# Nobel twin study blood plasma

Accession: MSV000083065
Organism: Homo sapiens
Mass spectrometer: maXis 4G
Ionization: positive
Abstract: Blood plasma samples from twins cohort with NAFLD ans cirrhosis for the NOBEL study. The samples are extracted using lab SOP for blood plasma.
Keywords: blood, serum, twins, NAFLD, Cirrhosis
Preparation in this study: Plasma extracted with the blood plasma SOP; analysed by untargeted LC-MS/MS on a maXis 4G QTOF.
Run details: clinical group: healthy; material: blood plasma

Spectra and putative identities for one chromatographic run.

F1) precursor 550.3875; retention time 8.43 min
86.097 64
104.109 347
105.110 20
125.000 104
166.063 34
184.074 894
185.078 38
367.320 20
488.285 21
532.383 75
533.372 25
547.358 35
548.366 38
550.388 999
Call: [M+H]+ of LPC 20:1, C28H56NO7P. Confidence 0.97.
Fragment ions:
- 86.097 C5H12N+
- 125.000 C2H6O4P+
- 184.074 C5H15NO4P+
- 532.383 C28H55NO6P+ (loss of H2O)
- 550.388 C28H57NO7P+ (precursor)

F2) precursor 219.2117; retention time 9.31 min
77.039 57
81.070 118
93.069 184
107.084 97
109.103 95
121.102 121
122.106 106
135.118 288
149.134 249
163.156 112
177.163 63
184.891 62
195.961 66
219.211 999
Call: The ion is C16H27+. Confidence 0.95.
Fragment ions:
- 77.039 C6H5+ (loss of C10H22)
- 81.070 C6H9+ (loss of C10H18)
- 93.069 C7H9+ (loss of C9H18)
- 109.103 C8H13+ (loss of C8H14)
- 121.102 C9H13+ (loss of C7H14)
- 135.118 C10H15+ (loss of C6H12)
- 149.134 C11H17+ (loss of C5H10)
- 177.163 C13H21+ (loss of C3H6)
- 219.211 C16H27+ (precursor)

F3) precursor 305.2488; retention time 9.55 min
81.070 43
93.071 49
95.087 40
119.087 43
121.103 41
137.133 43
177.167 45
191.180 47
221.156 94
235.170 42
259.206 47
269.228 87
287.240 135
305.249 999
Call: C20H32O2, seen as [M+H]+: FA 20:4. Double-bond position and branching are not determined.
Fragment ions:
- 81.070 C6H9+
- 93.071 C7H9+
- 95.087 C7H11+
- 119.087 C9H11+ (loss of C11H22O2)
- 121.103 C9H13+ (loss of C11H20O2)
- 137.133 C10H17+ (loss of C10H16O2)
- 191.180 C14H23+ (loss of C6H10O2)
- 221.156 C14H21O2+ (loss of C6H12)
- 235.170 C15H23O2+ (loss of C5H10)
- 259.206 C18H27O+ (loss of C2H6O)
- 269.228 C20H29+ (loss of 2 H2O)
- 287.240 C20H31O+ (loss of H2O)
- 305.249 C20H33O2+ (precursor)

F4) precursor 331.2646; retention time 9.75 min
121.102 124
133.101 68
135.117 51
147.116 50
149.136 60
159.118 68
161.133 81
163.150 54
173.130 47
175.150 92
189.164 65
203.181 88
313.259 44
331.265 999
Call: The ion is C22H35O2+. Confidence 1.00.
Fragment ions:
- 121.102 C9H13+
- 133.101 C10H13+ (loss of C12H22O2)
- 135.117 C10H15+ (loss of C12H20O2)
- 147.116 C11H15+ (loss of C11H20O2)
- 159.118 C12H15+ (loss of C10H20O2)
- 161.133 C12H17+ (loss of C10H18O2)
- 175.150 C13H19+ (loss of C9H16O2)
- 189.164 C14H21+ (loss of C8H14O2)
- 203.181 C15H23+ (loss of C7H12O2)
- 331.265 C22H35O2+ (precursor)

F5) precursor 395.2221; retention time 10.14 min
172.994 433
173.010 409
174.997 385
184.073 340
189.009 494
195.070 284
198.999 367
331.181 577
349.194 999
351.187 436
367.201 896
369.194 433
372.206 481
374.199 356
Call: Unknown.

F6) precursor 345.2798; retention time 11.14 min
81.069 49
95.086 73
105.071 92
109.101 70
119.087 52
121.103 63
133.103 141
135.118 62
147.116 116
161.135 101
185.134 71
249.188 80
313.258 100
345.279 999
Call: The ion is C23H37O2+. Confidence 0.92.
Fragment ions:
- 81.069 C6H9+
- 95.086 C7H11+
- 105.071 C8H9+
- 109.101 C8H13+
- 119.087 C9H11+
- 121.103 C9H13+
- 133.103 C10H13+
- 135.118 C10H15+
- 185.134 C14H17+ (loss of C9H20O2)
- 249.188 C16H25O2+ (loss of C7H12)
- 345.279 C23H37O2+ (precursor)

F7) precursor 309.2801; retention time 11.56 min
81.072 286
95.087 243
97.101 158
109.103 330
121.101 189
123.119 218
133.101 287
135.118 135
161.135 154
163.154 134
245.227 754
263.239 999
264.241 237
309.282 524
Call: Likely formula C20H36O2 ([M+H]+, ion C20H37O2+). Likely class: Fatty Acyls. Confidence 0.95.
Fragment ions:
- 81.072 C6H9+
- 95.087 C7H11+
- 97.101 C7H13+
- 109.103 C8H13+
- 121.101 C9H13+ (loss of C11H24O2)
- 123.119 C9H15+ (loss of C11H22O2)
- 133.101 C10H13+ (loss of C10H24O2)
- 135.118 C10H15+ (loss of C10H22O2)
- 245.227 C18H29+ (loss of C2H8O2)
- 263.239 C18H31O+ (loss of C2H6O)
- 309.282 C20H37O2+ (precursor)

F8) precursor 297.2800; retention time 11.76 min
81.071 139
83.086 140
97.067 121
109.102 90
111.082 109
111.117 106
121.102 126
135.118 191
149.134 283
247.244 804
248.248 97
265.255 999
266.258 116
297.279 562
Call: The ion is C19H37O2+. Confidence 1.00.
Fragment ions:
- 81.071 C6H9+
- 83.086 C6H11+
- 109.102 C8H13+ (loss of C11H24O2)
- 111.082 C7H11O+ (loss of C12H26O)
- 111.117 C8H15+ (loss of C11H22O2)
- 121.102 C9H13+ (loss of C10H24O2)
- 135.118 C10H15+ (loss of C9H22O2)
- 149.134 C11H17+ (loss of C8H20O2)
- 247.244 C18H31+ (loss of CH6O2)
- 265.255 C18H33O+ (loss of CH4O)
- 297.279 C19H37O2+ (precursor)

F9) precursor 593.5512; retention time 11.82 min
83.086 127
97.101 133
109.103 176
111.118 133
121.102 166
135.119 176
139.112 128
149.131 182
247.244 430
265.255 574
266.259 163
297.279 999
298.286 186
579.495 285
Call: The ion is C38H73O4+. Likely class: Fatty Acyls. Confidence 0.98.
Fragment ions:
- 83.086 C6H11+
- 97.101 C7H13+
- 109.103 C8H13+
- 111.118 C8H15+
- 121.102 C9H13+
- 135.119 C10H15+
- 139.112 C9H15O+
- 247.244 C18H31+
- 265.255 C18H33O+
- 297.279 C19H37O2+

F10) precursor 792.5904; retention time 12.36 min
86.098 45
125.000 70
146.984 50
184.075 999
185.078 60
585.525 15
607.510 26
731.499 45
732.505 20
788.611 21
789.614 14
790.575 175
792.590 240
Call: [M+H]+ of PC O-38:6, C46H82NO7P. Confidence 0.91.
Fragment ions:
- 86.098 C5H12N+
- 125.000 C2H6O4P+
- 184.075 C5H15NO4P+
- 792.590 C46H83NO7P+ (precursor)
